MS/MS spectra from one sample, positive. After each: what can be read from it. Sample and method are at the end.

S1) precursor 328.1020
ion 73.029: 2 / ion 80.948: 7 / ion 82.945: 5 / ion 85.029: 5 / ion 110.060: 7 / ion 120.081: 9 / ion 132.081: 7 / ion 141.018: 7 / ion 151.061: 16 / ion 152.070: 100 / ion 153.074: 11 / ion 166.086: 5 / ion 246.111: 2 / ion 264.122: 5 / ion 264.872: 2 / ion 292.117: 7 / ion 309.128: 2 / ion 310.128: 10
[M+H]+ of C14H17NO8: Acetaminophen glucuronide, CC(=O)Nc1ccc(OC2OC(C(=O)O)C(O)C(O)C2O)cc1, or an isomer much like it. Retention 27 s.
Possible structures for C14H17NO8 [M+H]+ (probability): Acetaminophen glucuronide, CC(=O)Nc1ccc(OC2OC(C(=O)O)C(O)C(O)C2O)cc1 (0.46) | CC(=O)Nc1ccc(OC(=O)C2OC(O)C(O)C(O)C2O)cc1 (0.05) | not listed (0.49)
Fragment ions: 85.029 = C4H5O2+ | 110.060 = C6H8NO+ | 120.081 = C8H10N+ | 132.081 = C9H10N+ loss of C5H8O8 | 141.018 = C6H5O4+ loss of C8H13NO4 | 152.070 = C8H10NO2+ loss of C6H8O6 | 166.086 = C9H12NO2+ loss of C5H6O6

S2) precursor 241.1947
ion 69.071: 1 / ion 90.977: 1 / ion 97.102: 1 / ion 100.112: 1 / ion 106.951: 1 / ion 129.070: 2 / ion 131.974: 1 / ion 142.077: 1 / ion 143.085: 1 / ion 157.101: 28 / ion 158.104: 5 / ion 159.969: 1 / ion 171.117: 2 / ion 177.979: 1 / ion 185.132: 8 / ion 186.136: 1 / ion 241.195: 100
Ion formula C18H25+; adduct and structure open. Retention 351 s.
Fragment ions: 129.070 = C10H9+ loss of C8H16 | 143.085 = C11H11+ loss of C7H14 | 157.101 = C12H13+ loss of C6H12 | 171.117 = C13H15+ loss of C5H10 | 185.132 = C14H17+ loss of C4H8 | 241.195 = C18H25+ (precursor)

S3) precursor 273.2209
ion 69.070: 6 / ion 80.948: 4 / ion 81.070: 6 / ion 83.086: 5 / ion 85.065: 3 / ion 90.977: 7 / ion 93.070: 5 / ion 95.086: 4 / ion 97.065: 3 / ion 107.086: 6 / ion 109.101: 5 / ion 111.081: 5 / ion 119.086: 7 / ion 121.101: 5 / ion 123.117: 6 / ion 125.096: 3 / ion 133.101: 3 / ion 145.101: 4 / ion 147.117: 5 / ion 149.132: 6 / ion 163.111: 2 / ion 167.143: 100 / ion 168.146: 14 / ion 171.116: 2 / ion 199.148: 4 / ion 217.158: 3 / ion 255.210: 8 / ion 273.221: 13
Ion formula C19H29O+; adduct and structure open. Retention 328 s.
Fragment ions: 69.070 = C5H9+ | 81.070 = C6H9+ loss of C13H20O | 83.086 = C6H11+ loss of C13H18O | 93.070 = C7H9+ loss of C12H20O | 95.086 = C7H11+ loss of C12H18O | 107.086 = C8H11+ loss of C11H18O | 109.101 = C8H13+ loss of C11H16O | 111.081 = C7H11O+ loss of C12H18 | 119.086 = C9H11+ loss of C10H18O | 121.101 = C9H13+ loss of C10H16O | 123.117 = C9H15+ loss of C10H14O | 145.101 = C11H13+ loss of C8H16O | 147.117 = C11H15+ loss of C8H14O | 149.132 = C11H17+ loss of C8H12O | 167.143 = C11H19O+ loss of C8H10 | 199.148 = C15H19+ loss of C4H10O | 255.210 = C19H27+ loss of H2O | 273.221 = C19H29O+ (precursor)

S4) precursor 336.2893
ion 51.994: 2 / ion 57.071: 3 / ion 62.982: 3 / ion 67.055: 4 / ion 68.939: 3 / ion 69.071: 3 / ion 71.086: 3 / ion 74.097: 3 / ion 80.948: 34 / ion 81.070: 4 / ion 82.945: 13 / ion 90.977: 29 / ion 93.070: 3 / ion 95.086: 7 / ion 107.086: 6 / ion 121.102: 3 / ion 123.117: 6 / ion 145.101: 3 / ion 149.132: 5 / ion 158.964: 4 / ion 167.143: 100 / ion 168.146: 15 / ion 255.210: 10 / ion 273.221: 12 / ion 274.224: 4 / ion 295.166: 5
Ion formula C21H38NO2+; adduct and structure open. Retention 329 s.
Fragment ions: 95.086 = C7H11+ | 107.086 = C8H11+ | 123.117 = C9H15+ | 149.132 = C11H17+ loss of C10H21NO2 | 167.143 = C11H19O+ loss of C10H19NO | 255.210 = C19H27+ loss of C2H11NO2 | 273.221 = C19H29O+ loss of C2H9NO

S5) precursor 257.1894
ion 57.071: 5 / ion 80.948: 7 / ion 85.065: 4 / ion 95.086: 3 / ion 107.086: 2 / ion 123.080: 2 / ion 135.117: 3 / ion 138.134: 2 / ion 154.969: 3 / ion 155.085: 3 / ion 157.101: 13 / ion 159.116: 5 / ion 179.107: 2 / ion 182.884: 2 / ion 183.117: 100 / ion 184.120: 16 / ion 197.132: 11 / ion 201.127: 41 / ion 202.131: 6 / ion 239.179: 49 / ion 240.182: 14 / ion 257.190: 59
Ion formula C18H25O+; adduct and structure open. Retention 273 s.
Fragment ions: 57.071 = C4H9+ | 85.065 = C5H9O+ loss of C13H16 | 157.101 = C12H13+ loss of C6H12O | 159.116 = C12H15+ loss of C6H10O | 183.117 = C14H15+ loss of C4H10O | 197.132 = C15H17+ loss of C3H8O | 201.127 = C14H17O+ loss of C4H8 | 239.179 = C18H23+ loss of H2O | 257.190 = C18H25O+ (precursor)

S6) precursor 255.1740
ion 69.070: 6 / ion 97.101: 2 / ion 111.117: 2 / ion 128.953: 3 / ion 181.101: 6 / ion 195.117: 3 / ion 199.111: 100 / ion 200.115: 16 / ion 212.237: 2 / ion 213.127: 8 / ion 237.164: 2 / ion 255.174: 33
Ion formula probably C18H23O+. Retention 325 s.
Fragment ions: 69.070 = C5H9+ loss of C13H14O | 181.101 = C14H13+ loss of C4H10O | 199.111 = C14H15O+ loss of C4H8 | 213.127 = C15H17O+ loss of C3H6 | 255.174 = C18H23O+ (precursor)

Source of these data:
Organism or sample type: Homo sapiens
Acquired on: Q Exactive
This injection: material: blood plasma
Dataset: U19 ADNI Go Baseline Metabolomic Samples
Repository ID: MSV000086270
